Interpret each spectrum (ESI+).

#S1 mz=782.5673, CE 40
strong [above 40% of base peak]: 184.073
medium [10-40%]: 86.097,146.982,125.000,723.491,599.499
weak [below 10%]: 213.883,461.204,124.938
The ion is C42H82NNaO8P+. Elutes at 515 s.
Peak assignments: 146.982 C2H5NaO4P+; 86.097 C5H12N+

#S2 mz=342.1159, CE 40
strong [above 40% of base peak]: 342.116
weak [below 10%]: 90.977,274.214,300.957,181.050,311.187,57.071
Unknown. Elutes at 511 s.

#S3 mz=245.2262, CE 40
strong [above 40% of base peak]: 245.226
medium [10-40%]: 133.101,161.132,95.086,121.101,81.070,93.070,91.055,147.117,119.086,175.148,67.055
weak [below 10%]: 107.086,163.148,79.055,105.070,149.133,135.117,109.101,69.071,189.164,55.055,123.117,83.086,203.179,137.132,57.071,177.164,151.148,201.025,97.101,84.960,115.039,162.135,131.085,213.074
The ion is C18H29+. Elutes at 521 s.
Peak assignments: 245.226 C18H29+ precursor; 203.179 C15H23+ (loss of C3H6); 189.164 C14H21+ (loss of C4H8); 177.164 C13H21+ (loss of C5H8); 175.148 C13H19+ (loss of C5H10); 163.148 C12H19+ (loss of C6H10); 161.132 C12H17+ (loss of C6H12); 151.148 C11H19+ (loss of C7H10); 149.133 C11H17+ (loss of C7H12); 147.117 C11H15+ (loss of C7H14); 137.132 C10H17+ (loss of C8H12); 135.117 C10H15+ (loss of C8H14); 133.101 C10H13+ (loss of C8H16); 131.085 C10H11+ (loss of C8H18); 123.117 C9H15+ (loss of C9H14); 121.101 C9H13+ (loss of C9H16); 119.086 C9H11+ (loss of C9H18); 109.101 C8H13+ (loss of C10H16); 107.086 C8H11+ (loss of C10H18); 105.070 C8H9+ (loss of C10H20); 97.101 C7H13+ (loss of C11H16); 95.086 C7H11+ (loss of C11H18); 93.070 C7H9+ (loss of C11H20); 91.055 C7H7+ (loss of C11H22); 83.086 C6H11+ (loss of C12H18); 81.070 C6H9+ (loss of C12H20); 79.055 C6H7+ (loss of C12H22); 69.071 C5H9+ (loss of C13H20); 67.055 C5H7+ (loss of C13H22); 57.071 C4H9+ (loss of C14H20); 55.055 C4H7+ (loss of C14H22)

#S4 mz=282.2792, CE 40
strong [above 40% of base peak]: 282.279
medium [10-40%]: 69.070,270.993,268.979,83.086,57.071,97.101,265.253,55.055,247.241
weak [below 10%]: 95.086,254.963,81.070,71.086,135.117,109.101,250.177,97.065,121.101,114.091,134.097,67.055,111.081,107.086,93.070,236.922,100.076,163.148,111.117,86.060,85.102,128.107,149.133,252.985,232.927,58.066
The ion is C18H36NO+. Likely class: Fatty Acyls. Elutes at 518 s.
Peak assignments: 282.279 C18H36NO+ precursor; 265.253 C18H33O+ (loss of NH3); 247.241 C18H31+ (loss of H2O + NH3); 149.133 C11H17+ (loss of C7H19NO); 135.117 C10H15+ (loss of C8H21NO); 128.107 C7H14NO+ (loss of C11H22); 121.101 C9H13+ (loss of C9H23NO); 114.091 C6H12NO+ (loss of C12H24); 111.117 C8H15+ (loss of C10H21NO); 111.081 C7H11O+ (loss of C11H25N); 109.101 C8H13+ (loss of C10H23NO); 107.086 C8H11+ (loss of C10H25NO); 100.076 C5H10NO+ (loss of C13H26); 97.101 C7H13+ (loss of C11H23NO); 97.065 C6H9O+ (loss of C12H27N); 95.086 C7H11+ (loss of C11H25NO); 93.070 C7H9+ (loss of C11H27NO); 86.060 C4H8NO+ (loss of C14H28); 85.102 C6H13+ (loss of C12H23NO); 83.086 C6H11+ (loss of C12H25NO); 81.070 C6H9+; 71.086 C5H11+; 69.070 C5H9+; 67.055 C5H7+; 58.066 C3H8N+; 57.071 C4H9+; 55.055 C4H7+

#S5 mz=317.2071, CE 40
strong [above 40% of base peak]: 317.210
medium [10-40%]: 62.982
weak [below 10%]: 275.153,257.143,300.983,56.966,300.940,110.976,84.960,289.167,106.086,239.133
No annotation. Elutes at 510 s.

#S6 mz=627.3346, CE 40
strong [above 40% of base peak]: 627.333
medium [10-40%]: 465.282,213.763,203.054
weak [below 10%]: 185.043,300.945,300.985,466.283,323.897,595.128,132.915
No confident match or formula. Elutes at 516 s.

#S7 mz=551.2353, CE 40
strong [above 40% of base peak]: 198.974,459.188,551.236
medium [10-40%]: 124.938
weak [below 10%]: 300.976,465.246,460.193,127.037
No annotation. Elutes at 520 s.

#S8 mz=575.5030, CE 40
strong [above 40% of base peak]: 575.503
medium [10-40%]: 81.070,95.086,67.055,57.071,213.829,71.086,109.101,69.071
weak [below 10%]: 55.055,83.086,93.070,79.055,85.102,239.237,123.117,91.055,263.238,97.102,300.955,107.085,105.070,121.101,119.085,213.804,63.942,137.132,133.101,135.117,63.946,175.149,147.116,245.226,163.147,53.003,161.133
The ion is C37H67O4+. Likely class: Glycerolipids. Elutes at 514 s.
Peak assignments: 575.503 C37H67O4+ precursor; 263.238 C18H31O+; 245.226 C18H29+; 239.237 C16H31O+; 175.149 C13H19+; 161.133 C12H17+; 147.116 C11H15+; 137.132 C10H17+; 135.117 C10H15+; 133.101 C10H13+; 123.117 C9H15+; 121.101 C9H13+; 119.085 C9H11+; 109.101 C8H13+; 107.085 C8H11+; 105.070 C8H9+; 97.102 C7H13+; 95.086 C7H11+; 93.070 C7H9+; 91.055 C7H7+; 85.102 C6H13+; 83.086 C6H11+; 81.070 C6H9+; 79.055 C6H7+; 71.086 C5H11+; 69.071 C5H9+; 67.055 C5H7+; 57.071 C4H9+; 55.055 C4H7+; 53.003 C3HO+

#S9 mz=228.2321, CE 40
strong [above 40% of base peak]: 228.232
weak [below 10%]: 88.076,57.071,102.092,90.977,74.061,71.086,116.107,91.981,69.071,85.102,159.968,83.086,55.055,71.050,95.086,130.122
Tetradecanamide, CCCCCCCCCCCCCC(N)=O or a close isomer (C14H29NO, [M+H]+). Likely class: Fatty Acyls. Elutes at 514 s.
Chance of each structure for C14H29NO [M+H]+: 0.91 Tetradecanamide, CCCCCCCCCCCCCC(N)=O; 0.09 none of these
Peak assignments: 228.232 C14H30NO+ precursor; 130.122 C7H16NO+ (loss of C7H14); 116.107 C6H14NO+ (loss of C8H16); 102.092 C5H12NO+ (loss of C9H18); 95.086 C7H11+ (loss of C7H19NO); 88.076 C4H10NO+ (loss of C10H20); 85.102 C6H13+ (loss of C8H17NO); 83.086 C6H11+ (loss of C8H19NO); 74.061 C3H8NO+ (loss of C11H22); 71.086 C5H11+ (loss of C9H19NO); 71.050 C4H7O+ (loss of C10H23N); 69.071 C5H9+ (loss of C9H21NO); 57.071 C4H9+ (loss of C10H21NO); 55.055 C4H7+ (loss of C10H23NO)

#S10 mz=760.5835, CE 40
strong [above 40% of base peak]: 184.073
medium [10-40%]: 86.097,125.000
PC 34:1, C42H82NO8P, [M+H]+; phosphatidylcholine by its class-specific fragments. Only the total of carbons and double bonds is known. Elutes at 521 s.
Peak assignments: 184.073 C5H15NO4P+; 125.000 C2H6O4P+; 86.097 C5H12N+

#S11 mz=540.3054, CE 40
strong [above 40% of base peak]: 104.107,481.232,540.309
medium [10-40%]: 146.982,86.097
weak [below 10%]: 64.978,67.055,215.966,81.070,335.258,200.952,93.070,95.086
The ion is C26H48NNaO7P+. Likely class: Glycerophospholipids. Elutes at 515 s.
Peak assignments: 540.309 C26H48NNaO7P+ precursor; 481.232 C23H39NaO7P+ (loss of C3H9N); 146.982 C2H5NaO4P+; 104.107 C5H14NO+; 95.086 C7H11+; 93.070 C7H9+; 86.097 C5H12N+; 81.070 C6H9+; 67.055 C5H7+

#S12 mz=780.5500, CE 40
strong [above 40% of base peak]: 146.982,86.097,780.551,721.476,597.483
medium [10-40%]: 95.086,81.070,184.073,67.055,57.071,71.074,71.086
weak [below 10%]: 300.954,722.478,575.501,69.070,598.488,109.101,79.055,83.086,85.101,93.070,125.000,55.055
The ion is C42H80NNaO8P+. Elutes at 522 s.
Peak assignments: 780.551 C42H80NNaO8P+ precursor; 721.476 C39H71NaO8P+ (loss of C3H9N); 575.501 C35H68NaO4+; 146.982 C2H5NaO4P+; 109.101 C8H13+; 95.086 C7H11+; 93.070 C7H9+; 86.097 C5H12N+; 85.101 C6H13+; 83.086 C6H11+; 81.070 C6H9+; 79.055 C6H7+; 71.086 C5H11+; 69.070 C5H9+; 67.055 C5H7+; 57.071 C4H9+; 55.055 C4H7+

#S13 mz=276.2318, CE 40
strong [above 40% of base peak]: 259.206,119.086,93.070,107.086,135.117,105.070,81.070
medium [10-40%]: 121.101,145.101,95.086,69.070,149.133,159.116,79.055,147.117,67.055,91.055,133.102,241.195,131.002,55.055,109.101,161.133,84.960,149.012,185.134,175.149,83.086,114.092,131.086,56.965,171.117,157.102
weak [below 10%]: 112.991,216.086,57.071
Not annotated. Elutes at 513 s.

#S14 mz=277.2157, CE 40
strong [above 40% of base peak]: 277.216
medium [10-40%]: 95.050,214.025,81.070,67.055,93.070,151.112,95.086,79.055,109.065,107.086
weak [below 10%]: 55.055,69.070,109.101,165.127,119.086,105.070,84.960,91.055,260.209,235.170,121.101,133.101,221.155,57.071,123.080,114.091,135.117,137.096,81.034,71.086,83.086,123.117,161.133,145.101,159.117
The ion is C18H29O2+. Elutes at 517 s.
Peak assignments: 277.216 C18H29O2+ precursor; 235.170 C15H23O2+ (loss of C3H6); 221.155 C14H21O2+ (loss of C4H8); 165.127 C11H17O+ (loss of C7H12O); 161.133 C12H17+ (loss of C6H12O2); 159.117 C12H15+ (loss of C6H14O2); 151.112 C10H15O+ (loss of C8H14O); 145.101 C11H13+ (loss of C7H16O2); 137.096 C9H13O+ (loss of C9H16O); 135.117 C10H15+ (loss of C8H14O2); 133.101 C10H13+ (loss of C8H16O2); 123.117 C9H15+ (loss of C9H14O2); 123.080 C8H11O+ (loss of C10H18O); 121.101 C9H13+ (loss of C9H16O2); 119.086 C9H11+ (loss of C9H18O2); 109.101 C8H13+ (loss of C10H16O2); 109.065 C7H9O+ (loss of C11H20O); 107.086 C8H11+ (loss of C10H18O2); 105.070 C8H9+ (loss of C10H20O2); 95.086 C7H11+ (loss of C11H18O2); 95.050 C6H7O+ (loss of C12H22O); 93.070 C7H9+ (loss of C11H20O2); 91.055 C7H7+ (loss of C11H22O2); 83.086 C6H11+ (loss of C12H18O2); 81.070 C6H9+ (loss of C12H20O2); 81.034 C5H5O+ (loss of C13H24O); 79.055 C6H7+ (loss of C12H22O2); 71.086 C5H11+; 69.070 C5H9+; 67.055 C5H7+; 57.071 C4H9+; 55.055 C4H7+

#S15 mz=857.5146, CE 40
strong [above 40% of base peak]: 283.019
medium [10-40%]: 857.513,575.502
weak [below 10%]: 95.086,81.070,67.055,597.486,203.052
Likely formula C43H79O13P ([M+Na]+, ion C43H79NaO13P+). Likely class: Glycerophospholipids. Elutes at 513 s.
Peak assignments: 857.513 C43H79NaO13P+ precursor; 283.019 C6H13NaO9P+; 203.052 C6H12NaO6+; 95.086 C7H11+; 81.070 C6H9+; 67.055 C5H7+

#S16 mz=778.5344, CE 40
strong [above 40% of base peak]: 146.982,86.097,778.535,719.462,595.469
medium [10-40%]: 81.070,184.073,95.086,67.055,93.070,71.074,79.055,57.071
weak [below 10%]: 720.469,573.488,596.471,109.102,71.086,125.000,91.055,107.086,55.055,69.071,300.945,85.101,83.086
Likely formula C42H78NO8P ([M+Na]+, ion C42H78NNaO8P+). Likely class: Glycerophospholipids. Elutes at 522 s.
Peak assignments: 778.535 C42H78NNaO8P+ precursor; 719.462 C39H69NaO8P+ (loss of C3H9N); 146.982 C2H5NaO4P+; 109.102 C8H13+; 107.086 C8H11+; 95.086 C7H11+; 93.070 C7H9+; 91.055 C7H7+; 86.097 C5H12N+; 85.101 C6H13+; 83.086 C6H11+; 81.070 C6H9+; 79.055 C6H7+; 71.086 C5H11+; 69.071 C5H9+; 67.055 C5H7+; 57.071 C4H9+; 55.055 C4H7+

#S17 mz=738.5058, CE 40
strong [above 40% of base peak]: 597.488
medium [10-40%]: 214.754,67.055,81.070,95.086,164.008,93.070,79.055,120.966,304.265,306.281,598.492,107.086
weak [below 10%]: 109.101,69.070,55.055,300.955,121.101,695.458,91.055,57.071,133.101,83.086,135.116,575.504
Level 3: PE 36:5 | C41H72NO8P | [M+H]+. Elutes at 517 s.
Peak assignments: 575.504 C37H67O4+ (loss of C4H6NO4P); 306.281 C20H36NO+; 304.265 C20H34NO+; 135.116 C10H15+; 133.101 C10H13+; 121.101 C9H13+; 109.101 C8H13+; 107.086 C8H11+; 95.086 C7H11+; 93.070 C7H9+; 91.055 C7H7+; 83.086 C6H11+; 81.070 C6H9+; 79.055 C6H7+; 69.070 C5H9+; 67.055 C5H7+; 57.071 C4H9+; 55.055 C4H7+

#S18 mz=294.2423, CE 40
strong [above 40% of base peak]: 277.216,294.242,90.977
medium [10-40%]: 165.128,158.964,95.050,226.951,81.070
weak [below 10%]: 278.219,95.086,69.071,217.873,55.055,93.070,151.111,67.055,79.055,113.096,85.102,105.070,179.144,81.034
The ion is C18H32NO2+. Elutes at 519 s.
Peak assignments: 294.242 C18H32NO2+ precursor; 277.216 C18H29O2+ (loss of NH3); 179.144 C12H19O+ (loss of C6H13NO); 165.128 C11H17O+ (loss of C7H15NO); 151.111 C10H15O+ (loss of C8H17NO); 113.096 C7H13O+ (loss of C11H19NO); 105.070 C8H9+ (loss of C10H23NO2); 95.086 C7H11+ (loss of C11H21NO2); 95.050 C6H7O+ (loss of C12H25NO); 93.070 C7H9+; 85.102 C6H13+; 81.070 C6H9+; 81.034 C5H5O+; 79.055 C6H7+; 69.071 C5H9+; 67.055 C5H7+; 55.055 C4H7+

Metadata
Sample origin: Triticum aestivum
Acquired on: Thermo Q Exactive HF-X Orbitrap
Material: grain
Method: positive polarity, C18
Extract: 80% methanol
Strain: Zhengmai 7698
Sample metadata: cultivar: ZM7698; sample source: wheat grains
Title: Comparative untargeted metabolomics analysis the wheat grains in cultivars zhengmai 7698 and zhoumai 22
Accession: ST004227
